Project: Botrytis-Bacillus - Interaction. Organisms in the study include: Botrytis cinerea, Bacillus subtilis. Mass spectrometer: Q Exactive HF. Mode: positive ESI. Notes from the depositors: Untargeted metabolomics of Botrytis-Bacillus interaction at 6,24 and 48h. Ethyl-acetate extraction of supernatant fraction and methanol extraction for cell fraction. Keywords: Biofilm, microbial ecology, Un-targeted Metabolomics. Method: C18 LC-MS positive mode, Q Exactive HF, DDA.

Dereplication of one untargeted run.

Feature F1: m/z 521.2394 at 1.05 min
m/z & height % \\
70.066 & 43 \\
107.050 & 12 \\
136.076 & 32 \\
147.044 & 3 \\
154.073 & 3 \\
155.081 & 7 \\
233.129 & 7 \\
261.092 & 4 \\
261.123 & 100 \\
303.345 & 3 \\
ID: Assigned ions: 261.123 C14H17N2O3+, 136.076 C8H10NO+, 70.066 C4H8N+. The ion is C28H33N4O6+. Estimated probability 1.00.

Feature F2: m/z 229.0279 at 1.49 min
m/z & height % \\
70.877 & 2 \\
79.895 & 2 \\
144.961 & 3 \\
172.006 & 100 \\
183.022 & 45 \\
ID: Main product ions: 183.022 C7H7N2O2S+, 172.006 C6H6NO3S+. C8H9N2O4S+; most likely C8H8N2O4S as [M+H]+. No structure assigned. Estimated probability 0.88.

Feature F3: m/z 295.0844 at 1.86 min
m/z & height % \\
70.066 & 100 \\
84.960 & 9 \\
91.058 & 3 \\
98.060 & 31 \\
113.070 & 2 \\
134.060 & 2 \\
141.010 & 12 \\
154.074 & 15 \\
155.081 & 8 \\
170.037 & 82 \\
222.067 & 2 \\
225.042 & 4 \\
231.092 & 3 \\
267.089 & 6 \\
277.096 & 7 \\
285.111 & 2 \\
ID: C14H16ClN2O3+; most likely C14H15ClN2O3 as [M+H]+. No structure assigned. Estimated probability 0.98.
Chance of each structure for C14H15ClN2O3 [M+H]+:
  Cyclo(Pro-3-chloro-Tyr), O=C1NC(Cc2ccc(O)c(Cl)c2)C(=O)N2CCCC12, p=0.49
  other, p=0.51

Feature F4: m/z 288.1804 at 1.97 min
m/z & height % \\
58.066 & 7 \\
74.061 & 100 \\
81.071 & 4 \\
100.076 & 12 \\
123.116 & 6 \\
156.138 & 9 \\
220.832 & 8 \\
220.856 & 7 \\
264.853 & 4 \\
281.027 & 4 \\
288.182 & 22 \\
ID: C14H26NO5+; most likely C14H25NO5 as [M+H]+. No structure assigned. Estimated probability 0.97.
Chance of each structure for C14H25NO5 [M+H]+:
  COC(=O)CCC(=O)OC1CC(C)(C)N(O)C(C)(C)C1, p=0.16
  CC1(C)CC(OC(=O)CCCC(=O)O)CC(C)(C)N1O (in silico), p=0.11
  CC(CC(=O)O)C(=O)OC1CC(C)(C)N(O)C(C)(C)C1, p=0.04
  other, p=0.69

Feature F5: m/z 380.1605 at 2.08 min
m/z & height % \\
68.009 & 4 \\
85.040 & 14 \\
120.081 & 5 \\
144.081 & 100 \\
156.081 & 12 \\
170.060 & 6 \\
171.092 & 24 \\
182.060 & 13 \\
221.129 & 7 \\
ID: C21H22N3O4+; most likely C21H21N3O4 as [M+H]+. No structure assigned. Estimated probability 0.94.
Chance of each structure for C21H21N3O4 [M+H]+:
  O=C(O)C(Cc1ccc(O)cc1)NC(=O)C1Cc2c([nH]c3ccccc23)CN1 (in silico), p=0.13
  other, p=0.87

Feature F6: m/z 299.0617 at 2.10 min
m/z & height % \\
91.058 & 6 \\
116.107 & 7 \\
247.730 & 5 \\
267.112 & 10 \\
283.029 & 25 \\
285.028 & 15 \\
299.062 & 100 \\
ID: Unassigned.

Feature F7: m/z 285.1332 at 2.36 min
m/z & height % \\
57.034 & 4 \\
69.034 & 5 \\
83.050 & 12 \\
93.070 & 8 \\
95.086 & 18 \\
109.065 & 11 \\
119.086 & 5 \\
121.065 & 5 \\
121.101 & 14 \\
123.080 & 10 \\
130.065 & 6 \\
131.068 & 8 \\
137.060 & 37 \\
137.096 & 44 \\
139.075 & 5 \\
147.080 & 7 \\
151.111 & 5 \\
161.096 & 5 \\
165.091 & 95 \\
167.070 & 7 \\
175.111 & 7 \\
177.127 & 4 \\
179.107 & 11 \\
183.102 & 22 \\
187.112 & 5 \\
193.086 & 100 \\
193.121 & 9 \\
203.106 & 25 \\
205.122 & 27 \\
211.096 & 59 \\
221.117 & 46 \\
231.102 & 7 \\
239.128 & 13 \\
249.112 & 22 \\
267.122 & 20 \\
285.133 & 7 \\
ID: C14H21O6+; most likely C14H20O6 as [M+H]+. No structure assigned. Estimated probability 0.78.

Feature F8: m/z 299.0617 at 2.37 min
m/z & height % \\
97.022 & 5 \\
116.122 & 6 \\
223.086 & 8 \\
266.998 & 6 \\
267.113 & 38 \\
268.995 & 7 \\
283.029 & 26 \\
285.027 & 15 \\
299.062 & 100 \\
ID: Unassigned.

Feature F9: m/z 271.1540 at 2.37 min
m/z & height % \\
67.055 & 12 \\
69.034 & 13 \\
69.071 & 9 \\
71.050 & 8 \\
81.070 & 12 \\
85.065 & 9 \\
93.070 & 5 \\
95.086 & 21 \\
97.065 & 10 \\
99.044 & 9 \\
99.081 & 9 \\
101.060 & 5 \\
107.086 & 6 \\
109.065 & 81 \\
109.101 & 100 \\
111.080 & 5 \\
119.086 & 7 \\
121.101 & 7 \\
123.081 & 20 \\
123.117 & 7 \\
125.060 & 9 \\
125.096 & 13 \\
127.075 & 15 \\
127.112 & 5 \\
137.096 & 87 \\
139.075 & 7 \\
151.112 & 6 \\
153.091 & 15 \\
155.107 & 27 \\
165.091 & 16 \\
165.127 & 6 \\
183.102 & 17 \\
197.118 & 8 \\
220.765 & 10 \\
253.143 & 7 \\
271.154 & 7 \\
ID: Main product ions: 137.096 C9H13O+, 109.101 C8H13+. The ion is C14H23O5+. Estimated probability 0.99.

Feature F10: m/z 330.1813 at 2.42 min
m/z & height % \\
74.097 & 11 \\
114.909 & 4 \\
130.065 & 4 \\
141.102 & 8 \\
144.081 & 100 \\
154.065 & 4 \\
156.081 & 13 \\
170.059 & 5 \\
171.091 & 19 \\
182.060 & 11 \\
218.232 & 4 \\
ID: C18H24N3O3+; most likely C18H23N3O3 as [M+H]+. No structure assigned. Likely class: Carboxylic acids and derivatives. Estimated probability 0.98.
Chance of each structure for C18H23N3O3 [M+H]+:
  CC(C)CC(NC(=O)C1Cc2c([nH]c3ccccc23)CN1)C(=O)O (in silico), p=0.10
  CCC(C)C(NC(=O)C1Cc2c([nH]c3ccccc23)CN1)C(=O)O (in silico), p=0.03
  other, p=0.87

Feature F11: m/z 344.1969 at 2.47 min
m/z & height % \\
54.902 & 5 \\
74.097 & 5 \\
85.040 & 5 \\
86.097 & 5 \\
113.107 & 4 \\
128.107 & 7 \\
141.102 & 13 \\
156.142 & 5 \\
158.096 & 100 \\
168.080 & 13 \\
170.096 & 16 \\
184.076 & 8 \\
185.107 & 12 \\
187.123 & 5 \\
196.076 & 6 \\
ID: C19H26N3O3+; most likely C19H25N3O3 as [M+H]+. No structure assigned. Likely class: Carboxylic acids and derivatives. Estimated probability 0.95.
Chance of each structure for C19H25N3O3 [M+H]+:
  CCC(C)C(NC(=O)C1Cc2c([nH]c3ccccc23)C(C)N1)C(=O)O (in silico), p=0.11
  CC(C)CC(NC(=O)C1Cc2c([nH]c3ccccc23)C(C)N1)C(=O)O (in silico), p=0.03
  other, p=0.86

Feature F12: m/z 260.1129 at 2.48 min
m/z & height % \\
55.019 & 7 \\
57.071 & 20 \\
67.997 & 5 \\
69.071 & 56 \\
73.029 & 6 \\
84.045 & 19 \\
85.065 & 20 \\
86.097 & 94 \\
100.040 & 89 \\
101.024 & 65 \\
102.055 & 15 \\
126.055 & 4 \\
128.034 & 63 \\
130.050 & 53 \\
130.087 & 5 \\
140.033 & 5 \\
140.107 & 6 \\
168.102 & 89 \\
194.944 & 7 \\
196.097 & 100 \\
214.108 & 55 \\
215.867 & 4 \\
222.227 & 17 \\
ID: C11H18NO6+; most likely C11H17NO6 as [M+H]+. No structure assigned. Estimated probability 0.96.
Chance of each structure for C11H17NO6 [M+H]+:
  CCC(C)C(NC(=O)C(=O)CCC(=O)O)C(=O)O (in silico), p=0.19
  other, p=0.81
